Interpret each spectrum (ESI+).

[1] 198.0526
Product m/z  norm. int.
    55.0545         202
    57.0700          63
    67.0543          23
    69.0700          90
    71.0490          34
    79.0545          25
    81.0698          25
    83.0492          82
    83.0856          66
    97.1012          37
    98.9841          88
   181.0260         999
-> The ion is C5H13NO5P+. Another ion of the same compound would help confirm this. Confidence 0.94. It comes off at 1.2 min. Collision energy 57.
Peaks: m/z 55.0545 C4H7+; m/z 57.0700 C4H9+; m/z 69.0700 C5H9+; m/z 83.0492 C5H7O+; m/z 98.9841 H4O4P+ loss of C5H9NO; m/z 181.0260 C5H10O5P+ loss of NH3

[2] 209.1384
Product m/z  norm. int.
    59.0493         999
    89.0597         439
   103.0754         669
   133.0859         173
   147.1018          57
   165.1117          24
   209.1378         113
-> The ion is C9H21O5+. Confidence 1.00. It comes off at 1.2 min. Collision energy 57.
Peaks: m/z 59.0493 C3H7O+; m/z 89.0597 C4H9O2+; m/z 103.0754 C5H11O2+; m/z 133.0859 C6H13O3+ loss of C3H8O2; m/z 147.1018 C7H15O3+ loss of C2H6O2; m/z 209.1378 precursor

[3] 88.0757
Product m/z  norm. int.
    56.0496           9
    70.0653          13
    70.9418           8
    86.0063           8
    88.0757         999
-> Likely formula C4H9NO ([M+H]+, ion C4H10NO+). Confidence 0.94. It comes off at 1.2 min. Collision energy 57.
Peaks: m/z 56.0496 C3H6N+ loss of CH4O; m/z 70.0653 C4H8N+ loss of H2O; m/z 88.0757 precursor
Structure candidates for C4H9NO [M+H]+, most likely first: Dimethylacetamide, CC(=O)N(C)C 26%; Isobutyramide, CC(C)C(N)=O 4%; Butyramide, CCCC(N)=O 4%; butanal oxime, CCCC=NO 3%; something else 63%

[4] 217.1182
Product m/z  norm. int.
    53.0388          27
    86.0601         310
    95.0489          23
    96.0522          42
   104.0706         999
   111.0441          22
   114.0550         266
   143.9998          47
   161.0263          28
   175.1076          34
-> Likely formula C9H16N2O4 ([M+H]+, ion C9H17N2O4+). Confidence 0.99. It comes off at 1.3 min. Collision energy 57.
Peaks: m/z 86.0601 C4H8NO+; m/z 104.0706 C4H10NO2+; m/z 114.0550 C5H8NO2+
Structure candidates for C9H16N2O4 [M+H]+, most likely first: methyl (2S)-2-[[(2S)-2-acetamidopropanoyl]amino]propanoate, COC(=O)C(C)NC(=O)C(C)NC(C)=O 11%; ethyl 2-(2-acetamidopropanoylamino)acetate, CCOC(=O)CNC(=O)C(C)NC(C)=O 5%; something else 84%

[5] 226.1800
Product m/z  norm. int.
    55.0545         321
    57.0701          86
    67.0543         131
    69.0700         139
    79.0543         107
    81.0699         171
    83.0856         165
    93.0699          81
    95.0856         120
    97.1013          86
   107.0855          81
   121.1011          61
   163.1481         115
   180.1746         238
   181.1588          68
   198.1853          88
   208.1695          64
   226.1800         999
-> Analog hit: FA 13:1;O2 | [M+H-H2O]+ | delta -0.9840 | +HN -O. That gives C13H24NO2+. Likely change: O replaced by NH (such as acid to amide). The link is tentative. It comes off at 1.3 min. Collision energy 57.
Peaks: m/z 55.0545 C4H7+; m/z 57.0701 C4H9+; m/z 67.0543 C5H7+; m/z 69.0700 C5H9+; m/z 79.0543 C6H7+; m/z 81.0699 C6H9+; m/z 83.0856 C6H11+; m/z 93.0699 C7H9+; m/z 95.0856 C7H11+; m/z 97.1013 C7H13+; m/z 107.0855 C8H11+; m/z 121.1011 C9H13+; m/z 163.1481 C12H19+ loss of CH5NO2; m/z 180.1746 C12H22N+ loss of CH2O2; m/z 181.1588 C12H21O+ loss of CH3NO; m/z 226.1800 precursor

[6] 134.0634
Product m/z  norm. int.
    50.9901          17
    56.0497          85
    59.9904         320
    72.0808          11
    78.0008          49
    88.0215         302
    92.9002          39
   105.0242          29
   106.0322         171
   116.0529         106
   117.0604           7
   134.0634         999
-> Likely formula C5H11NOS ([M+H]+, ion C5H12NOS+). Confidence 0.98. It comes off at 1.3 min. Collision energy 57.
Peaks: m/z 50.9901 H3OS+ loss of C5H9N; m/z 56.0497 C3H6N+ loss of C2H6OS; m/z 59.9904 CH2NS+ loss of C4H10O; m/z 78.0008 CH4NOS+ loss of C4H8; m/z 88.0215 C3H6NS+ loss of C2H6O; m/z 106.0322 C3H8NOS+ loss of C2H4; m/z 116.0529 C5H10NS+ loss of H2O; m/z 134.0634 precursor

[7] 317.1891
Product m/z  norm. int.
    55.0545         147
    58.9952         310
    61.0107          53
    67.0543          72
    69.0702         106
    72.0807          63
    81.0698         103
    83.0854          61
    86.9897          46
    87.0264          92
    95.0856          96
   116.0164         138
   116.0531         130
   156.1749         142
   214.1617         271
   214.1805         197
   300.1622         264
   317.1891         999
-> Likely formula C15H28N2O3S ([M+H]+, ion C15H29N2O3S+). Confidence 0.95. It comes off at 1.3 min. Collision energy 57.
Peaks: m/z 55.0545 C4H7+; m/z 58.9952 C2H3S+; m/z 61.0107 C2H5S+; m/z 67.0543 C5H7+; m/z 69.0702 C5H9+; m/z 72.0807 C4H10N+; m/z 81.0698 C6H9+; m/z 83.0854 C6H11+; m/z 86.9897 C3H3OS+; m/z 87.0264 C4H7S+; m/z 95.0856 C7H11+; m/z 116.0164 C4H6NOS+; m/z 116.0531 C5H10NS+; m/z 156.1749 C10H22N+; m/z 214.1617 C12H24NS+; m/z 214.1805 C12H24NO2+; m/z 300.1622 C15H26NO3S+ loss of NH3; m/z 317.1891 precursor
Structure candidates for C15H28N2O3S [M+H]+, most likely first: CCCCCCCCCC1NC(C(=O)NCC(=O)O)CS1 (in silico) 22%; something else 78%

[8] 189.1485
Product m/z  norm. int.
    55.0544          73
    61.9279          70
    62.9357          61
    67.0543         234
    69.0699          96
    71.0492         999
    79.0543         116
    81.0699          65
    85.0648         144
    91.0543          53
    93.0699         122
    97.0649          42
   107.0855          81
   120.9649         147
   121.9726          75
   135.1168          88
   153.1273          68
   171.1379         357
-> Likely formula C10H20O3 ([M+H]+, ion C10H21O3+). Confidence 0.93. It comes off at 1.3 min. Collision energy 57.
Peaks: m/z 55.0544 C4H7+; m/z 67.0543 C5H7+; m/z 69.0699 C5H9+; m/z 71.0492 C4H7O+; m/z 79.0543 C6H7+; m/z 81.0699 C6H9+; m/z 85.0648 C5H9O+; m/z 91.0543 C7H7+ loss of C3H14O3; m/z 93.0699 C7H9+ loss of C3H12O3; m/z 97.0649 C6H9O+ loss of C4H12O2; m/z 107.0855 C8H11+ loss of C2H10O3; m/z 135.1168 C10H15+ loss of 3 H2O; m/z 153.1273 C10H17O+ loss of 2 H2O; m/z 171.1379 C10H19O2+ loss of H2O
Structure candidates for C10H20O3 [M+H]+, most likely first: 10-Hydroxydecanoic acid, O=C(O)CCCCCCCCCO 6%; 2,6-Dimethyl-7-octene-2,3,6-triol, C=CC(C)(O)CCC(O)C(C)(C)O 4%; something else 90%

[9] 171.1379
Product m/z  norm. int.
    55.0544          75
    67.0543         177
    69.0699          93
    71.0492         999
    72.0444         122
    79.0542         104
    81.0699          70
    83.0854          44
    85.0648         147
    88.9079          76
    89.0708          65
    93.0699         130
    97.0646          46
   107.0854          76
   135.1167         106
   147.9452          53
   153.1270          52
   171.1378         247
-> The ion is C10H19O2+. Confidence 1.00. It comes off at 1.3 min. Collision energy 57.
Peaks: m/z 55.0544 C4H7+; m/z 67.0543 C5H7+; m/z 69.0699 C5H9+; m/z 71.0492 C4H7O+; m/z 79.0542 C6H7+ loss of C4H12O2; m/z 81.0699 C6H9+ loss of C4H10O2; m/z 83.0854 C6H11+ loss of C4H8O2; m/z 85.0648 C5H9O+ loss of C5H10O; m/z 93.0699 C7H9+ loss of C3H10O2; m/z 97.0646 C6H9O+ loss of C4H10O; m/z 107.0854 C8H11+ loss of C2H8O2; m/z 135.1167 C10H15+ loss of 2 H2O; m/z 153.1270 C10H17O+ loss of H2O; m/z 171.1378 precursor

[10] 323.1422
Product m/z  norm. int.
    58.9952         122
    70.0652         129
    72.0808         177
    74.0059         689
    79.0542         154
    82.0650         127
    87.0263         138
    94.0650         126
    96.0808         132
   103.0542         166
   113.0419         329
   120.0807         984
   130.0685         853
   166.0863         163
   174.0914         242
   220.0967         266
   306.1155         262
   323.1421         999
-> Likely formula C16H22N2O3S ([M+H]+, ion C16H23N2O3S+). Likely class: Carboxylic acids and derivatives. Confidence 0.97. It comes off at 1.4 min. Collision energy 57.
Peaks: m/z 58.9952 C2H3S+; m/z 70.0652 C4H8N+; m/z 72.0808 C4H10N+; m/z 74.0059 C2H4NS+; m/z 79.0542 C6H7+; m/z 82.0650 C5H8N+; m/z 87.0263 C4H7S+; m/z 94.0650 C6H8N+; m/z 96.0808 C6H10N+; m/z 103.0542 C8H7+; m/z 113.0419 C6H9S+; m/z 120.0807 C8H10N+; m/z 130.0685 C6H12NS+; m/z 166.0863 C9H12NO2+; m/z 174.0914 C11H12NO+; m/z 220.0967 C12H14NO3+; m/z 306.1155 C16H20NO3S+ loss of NH3; m/z 323.1421 precursor

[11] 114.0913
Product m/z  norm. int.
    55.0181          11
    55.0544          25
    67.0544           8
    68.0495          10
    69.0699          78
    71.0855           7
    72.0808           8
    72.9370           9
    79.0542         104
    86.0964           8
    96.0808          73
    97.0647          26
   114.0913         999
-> The ion is C6H12NO+. Confidence 1.00. It comes off at 1.4 min. Collision energy 57.
Peaks: m/z 55.0181 C3H3O+ loss of C3H9N; m/z 55.0544 C4H7+ loss of C2H5NO; m/z 67.0544 C5H7+ loss of CH5NO; m/z 68.0495 C4H6N+ loss of C2H6O; m/z 69.0699 C5H9+ loss of CH3NO; m/z 71.0855 C5H11+ loss of HNCO; m/z 72.0808 C4H10N+ loss of C2H2O; m/z 79.0542 C6H7+ loss of H2O + NH3; m/z 86.0964 C5H12N+ loss of CO; m/z 96.0808 C6H10N+ loss of H2O; m/z 97.0647 C6H9O+ loss of NH3; m/z 114.0913 precursor

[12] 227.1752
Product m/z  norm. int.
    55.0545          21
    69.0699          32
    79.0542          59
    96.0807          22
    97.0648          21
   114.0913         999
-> The ion is C12H23N2O2+. Confidence 0.99. It comes off at 1.4 min. Collision energy 57.
Peaks: m/z 79.0542 C6H7+; m/z 114.0913 C6H12NO+

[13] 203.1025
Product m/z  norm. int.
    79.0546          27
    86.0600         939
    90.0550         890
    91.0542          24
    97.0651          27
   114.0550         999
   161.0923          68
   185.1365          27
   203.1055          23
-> Likely formula C8H14N2O4 ([M+H]+, ion C8H15N2O4+). Confidence 0.99. It comes off at 1.4 min. Collision energy 57.
Peaks: m/z 86.0600 C4H8NO+; m/z 90.0550 C3H8NO2+; m/z 114.0550 C5H8NO2+ loss of C3H7NO2; m/z 161.0923 C6H13N2O3+ loss of C2H2O
Structure candidates for C8H14N2O4 [M+H]+, most likely first: 2-[[(2S)-2-acetamidopropanoyl]amino]propanoic acid, CC(=O)NC(C)C(=O)NC(C)C(=O)O 32%; something else 68%

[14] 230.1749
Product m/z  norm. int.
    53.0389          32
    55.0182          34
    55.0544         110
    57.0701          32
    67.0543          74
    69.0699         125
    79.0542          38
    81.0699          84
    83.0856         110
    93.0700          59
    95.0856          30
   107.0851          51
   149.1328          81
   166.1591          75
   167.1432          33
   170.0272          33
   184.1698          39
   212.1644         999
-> Likely formula C12H23NO3 ([M+H]+, ion C12H24NO3+). Confidence 0.94. It comes off at 1.4 min. Collision energy 57.
Peaks: m/z 55.0544 C4H7+; m/z 67.0543 C5H7+; m/z 69.0699 C5H9+; m/z 81.0699 C6H9+; m/z 83.0856 C6H11+; m/z 93.0700 C7H9+; m/z 107.0851 C8H11+; m/z 149.1328 C11H17+ loss of CH7NO3; m/z 166.1591 C11H20N+ loss of CH2O2 + H2O; m/z 212.1644 C12H22NO2+ loss of H2O
Structure candidates for C12H23NO3 [M+H]+, most likely first: 12-amino-12-oxododecanoic acid, NC(=O)CCCCCCCCCCC(=O)O (in silico) 21%; something else 79%

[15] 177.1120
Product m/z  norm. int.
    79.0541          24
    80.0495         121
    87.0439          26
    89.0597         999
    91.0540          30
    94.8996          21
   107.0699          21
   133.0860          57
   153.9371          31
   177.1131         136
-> The ion is C8H17O4+. Confidence 1.00. It comes off at 1.4 min. Collision energy 57.
Peaks: m/z 89.0597 C4H9O2+ loss of C4H8O2; m/z 133.0860 C6H13O3+ loss of C2H4O; m/z 177.1131 precursor

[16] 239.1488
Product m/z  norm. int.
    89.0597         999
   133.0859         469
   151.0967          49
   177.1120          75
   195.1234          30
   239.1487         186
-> The ion is C10H23O6+. Confidence 1.00. It comes off at 1.4 min. Collision energy 57.
Peaks: m/z 89.0597 C4H9O2+; m/z 133.0859 C6H13O3+; m/z 151.0967 C6H15O4+ loss of C4H8O2; m/z 177.1120 C8H17O4+ loss of C2H6O2; m/z 239.1487 precursor

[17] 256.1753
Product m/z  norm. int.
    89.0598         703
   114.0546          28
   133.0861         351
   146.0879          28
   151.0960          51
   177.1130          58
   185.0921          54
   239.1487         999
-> C10H22O6, seen as [M+NH4]+; assigned to pentaethylene glycol, OCCOCCOCCOCCOCCO. Likely class: Organooxygen compounds. Confidence 0.91. It comes off at 1.4 min. Collision energy 57.
Peaks: m/z 89.0598 C4H9O2+; m/z 133.0861 C6H13O3+; m/z 151.0960 C6H15O4+; m/z 177.1130 C8H17O4+ loss of C2H9NO2; m/z 239.1487 C10H23O6+ loss of NH3
Structure candidates for C10H22O6 [M+NH4]+, most likely first: pentaethylene glycol, OCCOCCOCCOCCOCCO 91%; something else 9%

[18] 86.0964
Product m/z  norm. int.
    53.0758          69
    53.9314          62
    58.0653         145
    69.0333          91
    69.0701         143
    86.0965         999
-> Likely formula C5H11N ([M+H]+, ion C5H12N+). Confidence 0.91. It comes off at 1.4 min. Collision energy 57.
Peaks: m/z 58.0653 C3H8N+ loss of C2H4; m/z 69.0701 C5H9+ loss of NH3; m/z 86.0965 precursor
Structure candidates for C5H11N [M+H]+, most likely first: 2-ethyl-3-methylaziridine, CCC1NC1C 33%; Piperidine, C1CCNCC1 17%; 3-methylbut-3-en-2-amine, C=C(C)C(C)N 8%; something else 42%

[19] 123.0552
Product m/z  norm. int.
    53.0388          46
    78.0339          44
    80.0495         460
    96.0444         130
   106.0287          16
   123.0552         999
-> Nicotinamide, C6H6N2O, [M+H]+, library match (level 2). SMILES N=C(O)c1cccnc1. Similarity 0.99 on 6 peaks. It comes off at 1.4 min. Collision energy 57.
Peaks: m/z 53.0388 C4H5+ loss of C2H2N2O; m/z 78.0339 C5H4N+ loss of CH3NO; m/z 80.0495 C5H6N+ loss of HNCO; m/z 96.0444 C5H6NO+ loss of HCN; m/z 106.0287 C6H4NO+ loss of NH3; m/z 123.0552 precursor

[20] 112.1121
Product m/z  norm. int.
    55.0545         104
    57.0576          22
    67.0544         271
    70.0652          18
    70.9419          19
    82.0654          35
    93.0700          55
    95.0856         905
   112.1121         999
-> The ion is C7H14N+. Confidence 1.00. It comes off at 1.4 min. Collision energy 57.
Peaks: m/z 55.0545 C4H7+ loss of C3H7N; m/z 67.0544 C5H7+ loss of C2H7N; m/z 95.0856 C7H11+ loss of NH3; m/z 112.1121 precursor

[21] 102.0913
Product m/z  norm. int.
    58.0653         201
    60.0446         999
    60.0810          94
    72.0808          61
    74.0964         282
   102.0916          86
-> Best ion formula, uncertain: C5H12NO+. Confidence 0.81. It comes off at 1.4 min. Collision energy 57.
Peaks: m/z 58.0653 C3H8N+ loss of C2H4O; m/z 60.0446 C2H6NO+ loss of C3H6; m/z 60.0810 C3H10N+ loss of C2H2O; m/z 72.0808 C4H10N+ loss of CH2O; m/z 74.0964 C4H12N+ loss of CO; m/z 102.0916 precursor

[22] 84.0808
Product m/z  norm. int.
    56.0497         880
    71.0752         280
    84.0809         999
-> The ion is C5H10N+. May be an in-source fragment. Confidence 0.98. It comes off at 1.4 min. Collision energy 57.
Peaks: m/z 56.0497 C3H6N+ loss of C2H4; m/z 84.0809 precursor

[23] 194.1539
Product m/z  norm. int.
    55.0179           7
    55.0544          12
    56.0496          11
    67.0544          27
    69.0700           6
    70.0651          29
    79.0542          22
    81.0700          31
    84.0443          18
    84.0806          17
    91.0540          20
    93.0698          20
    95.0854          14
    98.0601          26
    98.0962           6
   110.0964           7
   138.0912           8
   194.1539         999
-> Likely formula C12H19NO ([M+H]+, ion C12H20NO+). Confidence 0.86. It comes off at 1.5 min. Collision energy 57.
Peaks: m/z 55.0179 C3H3O+; m/z 55.0544 C4H7+; m/z 56.0496 C3H6N+; m/z 67.0544 C5H7+; m/z 69.0700 C5H9+; m/z 70.0651 C4H8N+; m/z 79.0542 C6H7+; m/z 81.0700 C6H9+; m/z 84.0443 C4H6NO+; m/z 84.0806 C5H10N+; m/z 91.0540 C7H7+; m/z 93.0698 C7H9+; m/z 95.0854 C7H11+ loss of C5H9NO; m/z 98.0601 C5H8NO+ loss of C7H12; m/z 98.0962 C6H12N+ loss of C6H8O; m/z 110.0964 C7H12N+ loss of C5H8O; m/z 138.0912 C8H12NO+ loss of C4H8; m/z 194.1539 precursor
Structure candidates for C12H19NO [M+H]+, most likely first: 1-azatricyclo[7.3.1.05,13]tridecan-2-one, O=C1CCC2CCCC3CCCN1C32 15%; 4-methyl-9-azatricyclo[7.3.0.03,5]dodecan-8-one, CC1C2CCC(=O)N3CCCC3CC12 6%; C=CCC1CCCC(=O)N2CCCC12 5%; something else 74%

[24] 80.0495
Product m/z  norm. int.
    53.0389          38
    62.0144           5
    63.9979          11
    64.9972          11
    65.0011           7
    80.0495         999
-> The ion is C5H6N+. May be an in-source fragment. Confidence 0.96. It comes off at 1.6 min. Collision energy 57.
Peaks: m/z 53.0389 C4H5+ loss of HCN; m/z 80.0495 precursor

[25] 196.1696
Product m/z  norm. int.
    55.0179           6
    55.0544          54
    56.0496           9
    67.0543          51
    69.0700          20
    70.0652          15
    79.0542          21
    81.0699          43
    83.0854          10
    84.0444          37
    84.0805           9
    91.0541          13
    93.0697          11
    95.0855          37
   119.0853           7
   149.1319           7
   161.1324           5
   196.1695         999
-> Likely formula C12H21NO ([M+H]+, ion C12H22NO+). Confidence 0.75. It comes off at 1.6 min. Collision energy 57.
Peaks: m/z 55.0179 C3H3O+; m/z 55.0544 C4H7+; m/z 56.0496 C3H6N+; m/z 67.0543 C5H7+; m/z 69.0700 C5H9+; m/z 70.0652 C4H8N+; m/z 79.0542 C6H7+; m/z 81.0699 C6H9+; m/z 83.0854 C6H11+; m/z 84.0444 C4H6NO+; m/z 84.0805 C5H10N+; m/z 91.0541 C7H7+; m/z 93.0697 C7H9+; m/z 95.0855 C7H11+; m/z 119.0853 C9H11+ loss of C3H11NO; m/z 149.1319 C11H17+ loss of CH5NO; m/z 161.1324 C12H17+ loss of H2O + NH3; m/z 196.1695 precursor
Structure candidates for C12H21NO [M+H]+, most likely first: 5-[(E)-oct-1-enyl]pyrrolidin-2-one, CCCCCCC=CC1CCC(=O)N1 17%; something else 83%

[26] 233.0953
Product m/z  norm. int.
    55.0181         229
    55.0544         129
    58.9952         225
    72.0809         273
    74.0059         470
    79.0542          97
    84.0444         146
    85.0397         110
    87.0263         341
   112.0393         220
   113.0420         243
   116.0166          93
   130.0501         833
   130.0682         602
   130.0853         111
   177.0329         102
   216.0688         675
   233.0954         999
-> Likely formula C9H16N2O3S ([M+H]+, ion C9H17N2O3S+). Confidence 0.99. It comes off at 1.6 min. Collision energy 57.
Peaks: m/z 55.0181 C3H3O+; m/z 55.0544 C4H7+; m/z 58.9952 C2H3S+; m/z 72.0809 C4H10N+; m/z 74.0059 C2H4NS+; m/z 79.0542 C6H7+; m/z 84.0444 C4H6NO+; m/z 85.0397 C3H5N2O+; m/z 87.0263 C4H7S+; m/z 112.0393 C5H6NO2+; m/z 113.0420 C6H9S+; m/z 116.0166 C4H6NOS+; m/z 130.0501 C5H8NO3+; m/z 130.0682 C6H12NS+; m/z 130.0853 C6H12NO2+; m/z 177.0329 C5H9N2O3S+ loss of C4H8; m/z 216.0688 C9H14NO3S+ loss of NH3; m/z 233.0954 precursor

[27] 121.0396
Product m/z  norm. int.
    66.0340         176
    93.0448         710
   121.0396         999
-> The ion is C6H5N2O+. Confidence 1.00. It comes off at 1.7 min. Collision energy 57.
Peaks: m/z 66.0340 C4H4N+ loss of C2HNO; m/z 93.0448 C5H5N2+ loss of CO; m/z 121.0396 precursor
Structure candidates for C6H6N2O2 [M+H-H2O]+, most likely first: Urocanic acid, O=C(O)C=Cc1cnc[nH]1 30%; something else 70%

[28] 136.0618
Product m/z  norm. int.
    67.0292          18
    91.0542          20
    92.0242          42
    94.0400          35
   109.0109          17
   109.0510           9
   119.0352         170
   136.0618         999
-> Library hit: Adenine; C5H5N5; [M+H]+; Nc1ncnc2[nH]cnc12. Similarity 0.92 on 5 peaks. It comes off at 1.9 min. Collision energy 57.
Peaks: m/z 67.0292 C3H3N2+ loss of C2H3N3; m/z 92.0242 C4H2N3+ loss of CH4N2; m/z 94.0400 C4H4N3+ loss of CH2N2; m/z 109.0510 C4H5N4+ loss of HCN; m/z 119.0352 C5H3N4+ loss of NH3; m/z 136.0618 precursor

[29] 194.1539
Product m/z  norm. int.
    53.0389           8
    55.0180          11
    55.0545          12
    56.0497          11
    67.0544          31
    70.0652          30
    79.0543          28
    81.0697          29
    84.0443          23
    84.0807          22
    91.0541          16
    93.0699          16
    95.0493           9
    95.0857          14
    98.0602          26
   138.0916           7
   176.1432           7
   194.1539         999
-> Likely formula C12H19NO ([M+H]+, ion C12H20NO+). Confidence 0.86. It comes off at 1.9 min. Collision energy 57.
Peaks: m/z 53.0389 C4H5+; m/z 55.0180 C3H3O+; m/z 55.0545 C4H7+; m/z 56.0497 C3H6N+; m/z 67.0544 C5H7+; m/z 70.0652 C4H8N+; m/z 79.0543 C6H7+; m/z 81.0697 C6H9+; m/z 84.0443 C4H6NO+; m/z 84.0807 C5H10N+; m/z 91.0541 C7H7+; m/z 93.0699 C7H9+; m/z 95.0493 C6H7O+ loss of C6H13N; m/z 95.0857 C7H11+ loss of C5H9NO; m/z 98.0602 C5H8NO+ loss of C7H12; m/z 138.0916 C8H12NO+ loss of C4H8; m/z 176.1432 C12H18N+ loss of H2O; m/z 194.1539 precursor
Structure candidates for C12H19NO [M+H]+, most likely first: 1-azatricyclo[7.3.1.05,13]tridecan-2-one, O=C1CCC2CCCC3CCCN1C32 15%; 4-methyl-9-azatricyclo[7.3.0.03,5]dodecan-8-one, CC1C2CCC(=O)N3CCCC3CC12 6%; C=CCC1CCCC(=O)N2CCCC12 5%; something else 74%

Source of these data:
Species: Homo sapiens
MS platform: Thermo Q Exactive HF hybrid Orbitrap
Study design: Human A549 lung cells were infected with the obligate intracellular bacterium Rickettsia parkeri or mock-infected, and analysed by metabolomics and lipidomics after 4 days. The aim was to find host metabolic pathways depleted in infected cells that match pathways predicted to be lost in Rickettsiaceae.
Strain: A549
Time: 4 days
Material: A549 cells
Treatment: mock infection (DMEM only)
Sample: genotype: Human
Study: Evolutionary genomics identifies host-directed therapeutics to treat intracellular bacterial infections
